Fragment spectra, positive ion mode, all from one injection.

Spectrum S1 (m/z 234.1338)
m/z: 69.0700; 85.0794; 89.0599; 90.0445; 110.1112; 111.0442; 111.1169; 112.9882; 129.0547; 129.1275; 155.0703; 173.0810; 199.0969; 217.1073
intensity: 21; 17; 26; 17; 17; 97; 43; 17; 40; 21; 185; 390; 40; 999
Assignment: The ion is C10H20NO5+. (p = 1.00). Retention 11.9 min.
Peaks:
- m/z 111.0442 C6H7O2+
- m/z 111.1169 C8H15+
- m/z 129.0547 C6H9O3+
- m/z 155.0703 C8H11O3+ (C2H9NO2 lost)
- m/z 173.0810 C8H13O4+ (C2H7NO lost)
- m/z 217.1073 C10H17O5+ (NH3 lost)

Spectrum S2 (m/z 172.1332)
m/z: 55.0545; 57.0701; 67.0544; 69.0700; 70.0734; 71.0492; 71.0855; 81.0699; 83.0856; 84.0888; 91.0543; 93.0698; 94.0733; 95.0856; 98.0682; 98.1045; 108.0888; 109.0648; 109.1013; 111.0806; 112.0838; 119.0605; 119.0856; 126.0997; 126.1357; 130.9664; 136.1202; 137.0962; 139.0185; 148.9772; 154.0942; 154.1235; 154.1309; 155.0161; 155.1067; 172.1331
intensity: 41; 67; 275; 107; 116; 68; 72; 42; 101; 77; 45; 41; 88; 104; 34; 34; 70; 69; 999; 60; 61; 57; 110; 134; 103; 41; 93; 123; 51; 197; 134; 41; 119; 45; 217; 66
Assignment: The ion is C9H18NO2+. (p = 1.00). Retention 11.2 min.
Peaks:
- m/z 55.0545 C4H7+
- m/z 57.0701 C4H9+
- m/z 67.0544 C5H7+
- m/z 69.0700 C5H9+
- m/z 71.0492 C4H7O+
- m/z 71.0855 C5H11+
- m/z 81.0699 C6H9+ (C3H9NO2 lost)
- m/z 83.0856 C6H11+ (C3H7NO2 lost)
- m/z 91.0543 C7H7+ (C2H11NO2 lost)
- m/z 93.0698 C7H9+ (C2H9NO2 lost)
- m/z 95.0856 C7H11+ (C2H7NO2 lost)
- m/z 109.0648 C7H9O+ (C2H9NO lost)
- m/z 109.1013 C8H13+ (CH5NO2 lost)
- m/z 111.0806 C7H11O+ (C2H7NO lost)
- m/z 119.0856 C9H11+ (2 H2O + NH3 lost)
- m/z 137.0962 C9H13O+ (H2O + NH3 lost)
- m/z 154.1235 C9H16NO+ (H2O lost)
- m/z 155.1067 C9H15O2+ (NH3 lost)
- m/z 172.1331 precursor

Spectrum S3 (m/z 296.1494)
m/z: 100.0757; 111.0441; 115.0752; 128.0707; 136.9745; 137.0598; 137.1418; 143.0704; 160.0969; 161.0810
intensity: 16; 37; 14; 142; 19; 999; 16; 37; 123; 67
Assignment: The ion is C15H22NO5+. (p = 1.00). Retention 13.0 min.
Peaks:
- m/z 128.0707 C6H10NO2+
- m/z 137.0598 C8H9O2+
- m/z 160.0969 C7H14NO3+
- m/z 161.0810 C7H13O4+

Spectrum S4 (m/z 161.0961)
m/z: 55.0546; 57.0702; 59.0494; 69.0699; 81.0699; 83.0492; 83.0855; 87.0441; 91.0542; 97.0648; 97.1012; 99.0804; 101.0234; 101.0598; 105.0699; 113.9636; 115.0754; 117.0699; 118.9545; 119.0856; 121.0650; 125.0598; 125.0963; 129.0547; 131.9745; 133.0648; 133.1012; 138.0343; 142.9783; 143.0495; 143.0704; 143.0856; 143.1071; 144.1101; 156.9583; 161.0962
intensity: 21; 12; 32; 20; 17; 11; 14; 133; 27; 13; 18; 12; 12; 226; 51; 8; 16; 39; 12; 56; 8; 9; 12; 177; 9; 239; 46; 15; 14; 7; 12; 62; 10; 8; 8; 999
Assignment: The ion is C11H13O+. (p = 0.94). Retention 12.8 min.
Peaks:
- m/z 55.0546 C4H7+
- m/z 57.0702 C4H9+
- m/z 59.0494 C3H7O+
- m/z 69.0699 C5H9+ (C6H4O lost)
- m/z 81.0699 C6H9+ (C5H4O lost)
- m/z 83.0492 C5H7O+ (C6H6 lost)
- m/z 91.0542 C7H7+ (C4H6O lost)
- m/z 97.0648 C6H9O+ (C5H4 lost)
- m/z 105.0699 C8H9+ (C3H4O lost)
- m/z 117.0699 C9H9+ (C2H4O lost)
- m/z 119.0856 C9H11+ (C2H2O lost)
- m/z 133.0648 C9H9O+ (C2H4 lost)
- m/z 133.1012 C10H13+ (CO lost)
- m/z 143.0856 C11H11+ (H2O lost)
- m/z 161.0962 precursor

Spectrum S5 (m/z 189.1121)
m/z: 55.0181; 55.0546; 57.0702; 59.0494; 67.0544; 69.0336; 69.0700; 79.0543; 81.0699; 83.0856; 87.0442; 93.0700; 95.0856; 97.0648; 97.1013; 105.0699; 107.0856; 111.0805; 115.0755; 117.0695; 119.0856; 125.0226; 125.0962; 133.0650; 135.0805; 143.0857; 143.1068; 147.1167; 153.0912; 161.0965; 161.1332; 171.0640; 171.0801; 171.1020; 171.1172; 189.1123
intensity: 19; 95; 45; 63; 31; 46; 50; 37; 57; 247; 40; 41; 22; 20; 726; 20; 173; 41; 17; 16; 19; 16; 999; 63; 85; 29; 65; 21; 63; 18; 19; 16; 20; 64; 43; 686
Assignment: Likely formula C9H16O4 ([M+H]+, ion C9H17O4+). Likely class: Fatty Acyls. (p = 0.96). Retention 13.1 min.
Peaks:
- m/z 55.0546 C4H7+
- m/z 57.0702 C4H9+
- m/z 59.0494 C3H7O+
- m/z 69.0336 C4H5O+
- m/z 69.0700 C5H9+
- m/z 81.0699 C6H9+
- m/z 83.0856 C6H11+
- m/z 87.0442 C4H7O2+
- m/z 93.0700 C7H9+ (C2H8O4 lost)
- m/z 97.1013 C7H13+ (C2H4O4 lost)
- m/z 107.0856 C8H11+ (CH6O4 lost)
- m/z 111.0805 C7H11O+ (C2H6O3 lost)
- m/z 125.0962 C8H13O+ (CH2O2 + H2O lost)
- m/z 135.0805 C9H11O+ (3 H2O lost)
- m/z 143.1068 C8H15O2+ (CH2O2 lost)
- m/z 153.0912 C9H13O2+ (2 H2O lost)
- m/z 171.1020 C9H15O3+ (H2O lost)
- m/z 189.1123 precursor
Ranked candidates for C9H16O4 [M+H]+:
- Azelaic acid, O=C(O)CCCCCCCC(=O)O, p=25%
- 3-ethylheptanedioic acid, CCC(CCCC(=O)O)CC(=O)O, p=3%
- 3,4-dimethylheptanedioic acid, CC(CCC(=O)O)C(C)CC(=O)O, p=3%
- something else, p=69%

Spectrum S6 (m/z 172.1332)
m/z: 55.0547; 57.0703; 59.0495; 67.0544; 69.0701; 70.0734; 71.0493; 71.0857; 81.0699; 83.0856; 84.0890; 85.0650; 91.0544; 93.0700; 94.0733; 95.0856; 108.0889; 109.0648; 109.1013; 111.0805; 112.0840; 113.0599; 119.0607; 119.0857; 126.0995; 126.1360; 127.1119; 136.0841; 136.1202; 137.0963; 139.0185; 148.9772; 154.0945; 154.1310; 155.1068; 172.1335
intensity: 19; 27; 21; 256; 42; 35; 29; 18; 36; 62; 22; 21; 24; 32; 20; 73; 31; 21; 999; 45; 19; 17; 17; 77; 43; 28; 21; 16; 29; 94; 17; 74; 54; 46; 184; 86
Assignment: Likely formula C9H14O2 ([M+NH4]+, ion C9H18NO2+). (p = 0.79). Retention 11.6 min.
Peaks:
- m/z 67.0544 C5H7+
- m/z 69.0701 C5H9+
- m/z 83.0856 C6H11+ (C3H7NO2 lost)
- m/z 95.0856 C7H11+ (C2H7NO2 lost)
- m/z 109.1013 C8H13+ (CH5NO2 lost)
- m/z 111.0805 C7H11O+ (C2H7NO lost)
- m/z 119.0857 C9H11+ (2 H2O + NH3 lost)
- m/z 137.0963 C9H13O+ (H2O + NH3 lost)
- m/z 155.1068 C9H15O2+ (NH3 lost)
- m/z 172.1335 precursor

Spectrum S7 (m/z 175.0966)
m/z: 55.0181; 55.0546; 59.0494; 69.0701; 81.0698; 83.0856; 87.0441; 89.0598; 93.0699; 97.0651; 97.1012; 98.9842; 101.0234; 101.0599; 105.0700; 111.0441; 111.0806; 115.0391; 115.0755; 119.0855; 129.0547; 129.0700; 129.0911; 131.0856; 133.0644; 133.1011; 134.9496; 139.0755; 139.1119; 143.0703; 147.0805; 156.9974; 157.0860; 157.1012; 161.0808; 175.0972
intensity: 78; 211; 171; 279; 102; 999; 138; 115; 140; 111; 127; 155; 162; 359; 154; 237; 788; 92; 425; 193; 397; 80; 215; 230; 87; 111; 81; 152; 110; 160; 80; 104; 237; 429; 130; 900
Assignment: Likely formula C8H14O4 ([M+H]+, ion C8H15O4+). (p = 0.95). Retention 11.6 min.
Peaks:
- m/z 55.0181 C3H3O+
- m/z 55.0546 C4H7+
- m/z 59.0494 C3H7O+
- m/z 69.0701 C5H9+
- m/z 81.0698 C6H9+ (C2H6O4 lost)
- m/z 83.0856 C6H11+ (C2H4O4 lost)
- m/z 87.0441 C4H7O2+ (C4H8O2 lost)
- m/z 89.0598 C4H9O2+ (C4H6O2 lost)
- m/z 93.0699 C7H9+ (CH6O4 lost)
- m/z 97.0651 C6H9O+ (C2H6O3 lost)
- m/z 97.1012 C7H13+ (CH2O4 lost)
- m/z 101.0234 C4H5O3+ (C4H10O lost)
- m/z 101.0599 C5H9O2+ (C3H6O2 lost)
- m/z 111.0441 C6H7O2+ (C2H8O2 lost)
- m/z 111.0806 C7H11O+ (CH2O2 + H2O lost)
- m/z 115.0391 C5H7O3+ (C3H8O lost)
- m/z 115.0755 C6H11O2+ (C2H4O2 lost)
- m/z 129.0547 C6H9O3+ (C2H6O lost)
- m/z 129.0911 C7H13O2+ (CH2O2 lost)
- m/z 139.0755 C8H11O2+ (2 H2O lost)
- m/z 143.0703 C7H11O3+ (CH4O lost)
- m/z 157.0860 C8H13O3+ (H2O lost)
- m/z 161.0808 C7H13O4+ (CH2 lost)
- m/z 175.0972 precursor

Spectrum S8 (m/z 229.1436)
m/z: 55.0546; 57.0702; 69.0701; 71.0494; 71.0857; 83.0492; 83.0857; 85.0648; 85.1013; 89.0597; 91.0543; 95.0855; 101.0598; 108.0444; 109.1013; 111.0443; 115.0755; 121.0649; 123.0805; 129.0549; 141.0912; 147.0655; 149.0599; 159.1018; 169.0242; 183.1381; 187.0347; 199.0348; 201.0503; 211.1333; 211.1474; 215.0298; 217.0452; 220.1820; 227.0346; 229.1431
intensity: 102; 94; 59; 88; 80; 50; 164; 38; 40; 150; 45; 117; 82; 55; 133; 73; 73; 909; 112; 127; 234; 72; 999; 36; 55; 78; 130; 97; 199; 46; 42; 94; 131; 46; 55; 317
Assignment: Likely formula C12H20O4 ([M+H]+, ion C12H21O4+). (p = 0.85). Retention 12.4 min.
Peaks:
- m/z 55.0546 C4H7+
- m/z 57.0702 C4H9+
- m/z 69.0701 C5H9+
- m/z 71.0494 C4H7O+
- m/z 71.0857 C5H11+
- m/z 83.0492 C5H7O+
- m/z 83.0857 C6H11+
- m/z 89.0597 C4H9O2+
- m/z 91.0543 C7H7+
- m/z 95.0855 C7H11+
- m/z 101.0598 C5H9O2+
- m/z 109.1013 C8H13+
- m/z 111.0443 C6H7O2+
- m/z 115.0755 C6H11O2+
- m/z 121.0649 C8H9O+
- m/z 123.0805 C8H11O+
- m/z 129.0549 C6H9O3+
- m/z 141.0912 C8H13O2+ (C4H8O2 lost)
- m/z 147.0655 C6H11O4+ (C6H10 lost)
- m/z 149.0599 C9H9O2+ (C3H12O2 lost)
- m/z 183.1381 C11H19O2+ (CH2O2 lost)
- m/z 211.1333 C12H19O3+ (H2O lost)
- m/z 229.1431 precursor

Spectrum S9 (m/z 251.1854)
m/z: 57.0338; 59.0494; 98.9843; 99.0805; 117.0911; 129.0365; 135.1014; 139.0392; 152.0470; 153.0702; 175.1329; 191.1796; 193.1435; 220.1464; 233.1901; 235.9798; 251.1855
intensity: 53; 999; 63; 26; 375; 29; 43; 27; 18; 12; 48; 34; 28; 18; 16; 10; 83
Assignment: Likely formula C12H26O5 ([M+H]+, ion C12H27O5+). Likely class: Organooxygen compounds. (p = 0.97). Retention 11.9 min.
Peaks:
- m/z 57.0338 C3H5O+
- m/z 59.0494 C3H7O+
- m/z 117.0911 C6H13O2+
- m/z 135.1014 C6H15O3+
- m/z 175.1329 C9H19O3+ (C3H8O2 lost)
- m/z 251.1855 precursor
Ranked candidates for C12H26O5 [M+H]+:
- Tetrapropylene glycol, CC(O)COC(C)COC(C)COC(C)CO, p=54%
- CC(O)COCC(C)OC(C)COCC(C)O, p=7%
- 1-[2-[2-(2-hydroxypropoxy)propoxy]propoxy]propan-2-ol, CC(O)COCC(C)OCC(C)OCC(C)O, p=6%
- 3-[3-[3-(3-hydroxypropoxy)propoxy]propoxy]propan-1-ol, OCCCOCCCOCCCOCCCO, p=4%
- something else, p=29%

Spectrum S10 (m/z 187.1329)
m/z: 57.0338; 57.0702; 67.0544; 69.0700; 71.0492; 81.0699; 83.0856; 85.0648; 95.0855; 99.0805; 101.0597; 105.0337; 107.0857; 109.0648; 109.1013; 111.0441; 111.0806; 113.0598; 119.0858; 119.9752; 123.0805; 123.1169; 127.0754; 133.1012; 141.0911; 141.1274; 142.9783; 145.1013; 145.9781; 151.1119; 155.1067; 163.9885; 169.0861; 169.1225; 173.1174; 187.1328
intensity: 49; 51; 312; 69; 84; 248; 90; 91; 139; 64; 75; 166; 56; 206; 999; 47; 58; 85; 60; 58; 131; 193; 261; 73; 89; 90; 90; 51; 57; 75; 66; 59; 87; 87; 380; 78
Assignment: The ion is C10H19O3+. (p = 1.00). Retention 10.7 min.
Peaks:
- m/z 57.0338 C3H5O+
- m/z 57.0702 C4H9+
- m/z 67.0544 C5H7+
- m/z 69.0700 C5H9+
- m/z 71.0492 C4H7O+
- m/z 81.0699 C6H9+
- m/z 83.0856 C6H11+
- m/z 85.0648 C5H9O+
- m/z 95.0855 C7H11+ (C3H8O3 lost)
- m/z 99.0805 C6H11O+ (C4H8O2 lost)
- m/z 101.0597 C5H9O2+ (C5H10O lost)
- m/z 107.0857 C8H11+ (C2H8O3 lost)
- m/z 109.0648 C7H9O+ (C3H10O2 lost)
- m/z 109.1013 C8H13+ (C2H6O3 lost)
- m/z 111.0806 C7H11O+ (C3H8O2 lost)
- m/z 113.0598 C6H9O2+ (C4H10O lost)
- m/z 119.0858 C9H11+ (CH8O3 lost)
- m/z 123.0805 C8H11O+ (C2H8O2 lost)
- m/z 123.1169 C9H15+ (CH2O2 + H2O lost)
- m/z 127.0754 C7H11O2+ (C3H8O lost)
- m/z 133.1012 C10H13+ (3 H2O lost)
- m/z 141.0911 C8H13O2+ (C2H6O lost)
- m/z 141.1274 C9H17O+ (CH2O2 lost)
- m/z 151.1119 C10H15O+ (2 H2O lost)
- m/z 155.1067 C9H15O2+ (CH4O lost)
- m/z 169.1225 C10H17O2+ (H2O lost)
- m/z 173.1174 C9H17O3+ (CH2 lost)
- m/z 187.1328 precursor

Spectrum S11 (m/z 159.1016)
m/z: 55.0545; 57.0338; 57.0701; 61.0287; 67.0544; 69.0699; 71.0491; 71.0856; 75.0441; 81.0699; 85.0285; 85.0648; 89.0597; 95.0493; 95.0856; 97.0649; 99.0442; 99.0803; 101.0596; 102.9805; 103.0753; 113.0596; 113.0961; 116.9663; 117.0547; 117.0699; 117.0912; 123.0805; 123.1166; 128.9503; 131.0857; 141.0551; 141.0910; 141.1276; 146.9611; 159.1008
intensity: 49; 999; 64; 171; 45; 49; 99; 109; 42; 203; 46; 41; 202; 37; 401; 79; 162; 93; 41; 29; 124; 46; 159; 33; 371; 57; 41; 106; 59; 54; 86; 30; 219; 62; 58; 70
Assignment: Likely formula C8H14O3 ([M+H]+, ion C8H15O3+). (p = 0.94). Retention 12.7 min.
Peaks:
- m/z 55.0545 C4H7+
- m/z 57.0338 C3H5O+
- m/z 57.0701 C4H9+
- m/z 61.0287 C2H5O2+ (C6H10O lost)
- m/z 67.0544 C5H7+ (C3H8O3 lost)
- m/z 69.0699 C5H9+ (C3H6O3 lost)
- m/z 71.0491 C4H7O+ (C4H8O2 lost)
- m/z 71.0856 C5H11+ (C3H4O3 lost)
- m/z 75.0441 C3H7O2+ (C5H8O lost)
- m/z 81.0699 C6H9+ (C2H6O3 lost)
- m/z 85.0285 C4H5O2+ (C4H10O lost)
- m/z 85.0648 C5H9O+ (C3H6O2 lost)
- m/z 89.0597 C4H9O2+ (C4H6O lost)
- m/z 95.0856 C7H11+ (CH2O2 + H2O lost)
- m/z 97.0649 C6H9O+ (C2H6O2 lost)
- m/z 99.0442 C5H7O2+ (C3H8O lost)
- m/z 99.0803 C6H11O+ (C2H4O2 lost)
- m/z 101.0596 C5H9O2+ (C3H6O lost)
- m/z 103.0753 C5H11O2+ (C3H4O lost)
- m/z 113.0596 C6H9O2+ (C2H6O lost)
- m/z 113.0961 C7H13O+ (CH2O2 lost)
- m/z 117.0547 C5H9O3+ (C3H6 lost)
- m/z 117.0912 C6H13O2+ (C2H2O lost)
- m/z 123.0805 C8H11O+ (2 H2O lost)
- m/z 141.0910 C8H13O2+ (H2O lost)
- m/z 159.1008 precursor

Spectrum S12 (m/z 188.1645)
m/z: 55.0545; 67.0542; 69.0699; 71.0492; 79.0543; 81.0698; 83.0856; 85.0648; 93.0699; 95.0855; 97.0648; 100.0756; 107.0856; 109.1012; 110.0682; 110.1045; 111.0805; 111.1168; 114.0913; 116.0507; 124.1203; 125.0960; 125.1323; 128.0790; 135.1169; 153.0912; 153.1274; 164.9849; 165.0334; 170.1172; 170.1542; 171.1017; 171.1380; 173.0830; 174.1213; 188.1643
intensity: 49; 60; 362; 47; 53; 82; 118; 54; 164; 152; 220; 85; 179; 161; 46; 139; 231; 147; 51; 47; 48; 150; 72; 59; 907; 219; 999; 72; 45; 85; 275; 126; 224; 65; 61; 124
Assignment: The ion is C10H22NO2+. (p = 1.00). Retention 12.8 min.
Peaks:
- m/z 55.0545 C4H7+
- m/z 67.0542 C5H7+
- m/z 69.0699 C5H9+
- m/z 71.0492 C4H7O+
- m/z 79.0543 C6H7+
- m/z 81.0698 C6H9+
- m/z 83.0856 C6H11+
- m/z 85.0648 C5H9O+
- m/z 93.0699 C7H9+ (C3H13NO2 lost)
- m/z 95.0855 C7H11+ (C3H11NO2 lost)
- m/z 97.0648 C6H9O+ (C4H13NO lost)
- m/z 100.0756 C5H10NO+ (C5H12O lost)
- m/z 107.0856 C8H11+ (C2H11NO2 lost)
- m/z 109.1012 C8H13+ (C2H9NO2 lost)
- m/z 111.0805 C7H11O+ (C3H11NO lost)
- m/z 111.1168 C8H15+ (C2H7NO2 lost)
- m/z 114.0913 C6H12NO+ (C4H10O lost)
- m/z 125.0960 C8H13O+ (C2H9NO lost)
- m/z 125.1323 C9H17+ (CH5NO2 lost)
- m/z 135.1169 C10H15+ (2 H2O + NH3 lost)
- m/z 153.1274 C10H17O+ (H2O + NH3 lost)
- m/z 170.1542 C10H20NO+ (H2O lost)
- m/z 171.1380 C10H19O2+ (NH3 lost)
- m/z 188.1643 precursor

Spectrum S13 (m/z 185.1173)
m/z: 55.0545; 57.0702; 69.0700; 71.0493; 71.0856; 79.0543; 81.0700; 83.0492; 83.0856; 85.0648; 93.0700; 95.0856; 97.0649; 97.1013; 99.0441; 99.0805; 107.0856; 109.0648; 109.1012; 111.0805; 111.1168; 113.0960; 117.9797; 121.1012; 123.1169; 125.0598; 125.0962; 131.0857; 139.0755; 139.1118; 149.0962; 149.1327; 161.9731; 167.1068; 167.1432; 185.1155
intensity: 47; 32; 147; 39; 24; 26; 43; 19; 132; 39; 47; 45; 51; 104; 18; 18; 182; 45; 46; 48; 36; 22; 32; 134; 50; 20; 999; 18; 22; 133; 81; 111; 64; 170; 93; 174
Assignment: Likely formula C10H16O3 ([M+H]+, ion C10H17O3+). (p = 0.76). Retention 10.1 min.
Peaks:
- m/z 55.0545 C4H7+
- m/z 69.0700 C5H9+
- m/z 81.0700 C6H9+
- m/z 83.0856 C6H11+
- m/z 93.0700 C7H9+ (C3H8O3 lost)
- m/z 95.0856 C7H11+ (C3H6O3 lost)
- m/z 97.0649 C6H9O+ (C4H8O2 lost)
- m/z 97.1013 C7H13+ (C3H4O3 lost)
- m/z 107.0856 C8H11+ (C2H6O3 lost)
- m/z 109.0648 C7H9O+ (C3H8O2 lost)
- m/z 109.1012 C8H13+ (C2H4O3 lost)
- m/z 111.0805 C7H11O+ (C3H6O2 lost)
- m/z 121.1012 C9H13+ (CH2O2 + H2O lost)
- m/z 123.1169 C9H15+ (CH2O3 lost)
- m/z 125.0962 C8H13O+ (C2H4O2 lost)
- m/z 139.1118 C9H15O+ (CH2O2 lost)
- m/z 149.0962 C10H13O+ (2 H2O lost)
- m/z 167.1068 C10H15O2+ (H2O lost)
- m/z 185.1155 precursor

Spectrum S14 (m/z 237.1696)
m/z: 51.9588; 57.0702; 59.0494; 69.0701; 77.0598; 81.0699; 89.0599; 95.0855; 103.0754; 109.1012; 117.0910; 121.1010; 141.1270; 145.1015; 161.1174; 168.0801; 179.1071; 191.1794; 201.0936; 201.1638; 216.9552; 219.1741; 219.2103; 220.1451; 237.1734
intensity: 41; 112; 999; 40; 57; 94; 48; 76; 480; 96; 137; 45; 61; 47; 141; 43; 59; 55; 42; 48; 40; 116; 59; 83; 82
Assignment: Likely formula C11H24O5 ([M+H]+, ion C11H25O5+). Likely class: Organooxygen compounds. (p = 0.98). Retention 10.6 min.
Peaks:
- m/z 57.0702 C4H9+
- m/z 59.0494 C3H7O+
- m/z 77.0598 C3H9O2+
- m/z 81.0699 C6H9+
- m/z 89.0599 C4H9O2+
- m/z 95.0855 C7H11+
- m/z 103.0754 C5H11O2+
- m/z 109.1012 C8H13+
- m/z 117.0910 C6H13O2+
- m/z 121.1010 C9H13+
- m/z 141.1270 C9H17O+ (C2H8O4 lost)
- m/z 161.1174 C8H17O3+ (C3H8O2 lost)
Ranked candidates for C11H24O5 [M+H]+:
- 1-[1-[2-(2-methoxyethoxy)ethoxy]propan-2-yloxy]propan-2-ol, COCCOCCOCC(C)OCC(C)O, p=4%
- COCCOCCCOCCOCCOC (in silico), p=3%
- COCCOCCOCC(C)OCCOC (in silico), p=3%
- something else, p=90%

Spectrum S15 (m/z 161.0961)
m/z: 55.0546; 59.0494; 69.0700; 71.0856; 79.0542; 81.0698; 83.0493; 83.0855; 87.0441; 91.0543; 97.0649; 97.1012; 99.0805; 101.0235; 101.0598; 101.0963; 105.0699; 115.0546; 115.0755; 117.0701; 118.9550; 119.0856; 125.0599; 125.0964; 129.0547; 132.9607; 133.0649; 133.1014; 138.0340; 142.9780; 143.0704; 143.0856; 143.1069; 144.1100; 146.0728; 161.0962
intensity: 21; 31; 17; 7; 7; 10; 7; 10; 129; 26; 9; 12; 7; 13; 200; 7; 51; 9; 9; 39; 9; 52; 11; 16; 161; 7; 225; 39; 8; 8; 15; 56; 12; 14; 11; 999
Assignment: The ion is C11H13O+. (p = 0.94). Retention 11.3 min.
Peaks:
- m/z 55.0546 C4H7+
- m/z 59.0494 C3H7O+
- m/z 69.0700 C5H9+ (C6H4O lost)
- m/z 81.0698 C6H9+ (C5H4O lost)
- m/z 91.0543 C7H7+ (C4H6O lost)
- m/z 97.0649 C6H9O+ (C5H4 lost)
- m/z 105.0699 C8H9+ (C3H4O lost)
- m/z 117.0701 C9H9+ (C2H4O lost)
- m/z 119.0856 C9H11+ (C2H2O lost)
- m/z 133.0649 C9H9O+ (C2H4 lost)
- m/z 133.1014 C10H13+ (CO lost)
- m/z 143.0856 C11H11+ (H2O lost)
- m/z 161.0962 precursor

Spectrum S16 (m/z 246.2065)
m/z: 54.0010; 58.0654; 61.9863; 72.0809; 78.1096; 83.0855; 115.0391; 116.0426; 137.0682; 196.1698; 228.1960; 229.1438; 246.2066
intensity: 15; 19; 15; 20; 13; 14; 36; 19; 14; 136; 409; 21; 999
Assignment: Likely formula C13H27NO3 ([M+H]+, ion C13H28NO3+). (p = 0.85). Retention 11.1 min.
Peaks:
- m/z 58.0654 C3H8N+
- m/z 72.0809 C4H10N+
- m/z 115.0391 C5H7O3+
- m/z 196.1698 C12H22NO+ (CH6O2 lost)
- m/z 228.1960 C13H26NO2+ (H2O lost)
- m/z 246.2066 precursor

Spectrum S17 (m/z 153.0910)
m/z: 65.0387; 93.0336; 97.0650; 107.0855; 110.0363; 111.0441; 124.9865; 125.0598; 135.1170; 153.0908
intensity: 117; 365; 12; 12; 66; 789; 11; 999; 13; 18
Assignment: The ion is C9H13O2+. (p = 1.00). Retention 11.5 min.
Peaks:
- m/z 65.0387 C5H5+ (C4H8O2 lost)
- m/z 93.0336 C6H5O+ (C3H8O lost)
- m/z 111.0441 C6H7O2+ (C3H6 lost)
- m/z 125.0598 C7H9O2+ (C2H4 lost)
- m/z 153.0908 precursor

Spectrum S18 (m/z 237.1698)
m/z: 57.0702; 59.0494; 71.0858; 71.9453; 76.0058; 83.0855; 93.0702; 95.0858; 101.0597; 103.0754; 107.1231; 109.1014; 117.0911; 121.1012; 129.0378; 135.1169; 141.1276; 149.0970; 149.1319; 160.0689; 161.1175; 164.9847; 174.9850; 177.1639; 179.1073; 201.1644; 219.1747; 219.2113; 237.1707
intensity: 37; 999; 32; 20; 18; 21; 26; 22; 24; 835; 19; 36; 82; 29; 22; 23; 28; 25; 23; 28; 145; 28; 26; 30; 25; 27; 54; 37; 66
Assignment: Likely formula C11H24O5 ([M+H]+, ion C11H25O5+). (p = 0.99). Retention 11.0 min.
Peaks:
- m/z 59.0494 C3H7O+
- m/z 103.0754 C5H11O2+
- m/z 117.0911 C6H13O2+
- m/z 161.1175 C8H17O3+ (C3H8O2 lost)
- m/z 237.1707 precursor
Ranked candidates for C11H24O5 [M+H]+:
- 1-[1-[2-(2-methoxyethoxy)ethoxy]propan-2-yloxy]propan-2-ol, COCCOCCOCC(C)OCC(C)O, p=4%
- COCCOCCCOCCOCCOC (in silico), p=3%
- COCCOCCOCC(C)OCCOC (in silico), p=3%
- something else, p=90%

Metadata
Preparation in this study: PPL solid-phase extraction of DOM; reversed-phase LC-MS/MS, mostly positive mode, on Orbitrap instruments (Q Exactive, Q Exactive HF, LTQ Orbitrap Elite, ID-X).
Run type: pooled QC
Method: laboratory 24
Title: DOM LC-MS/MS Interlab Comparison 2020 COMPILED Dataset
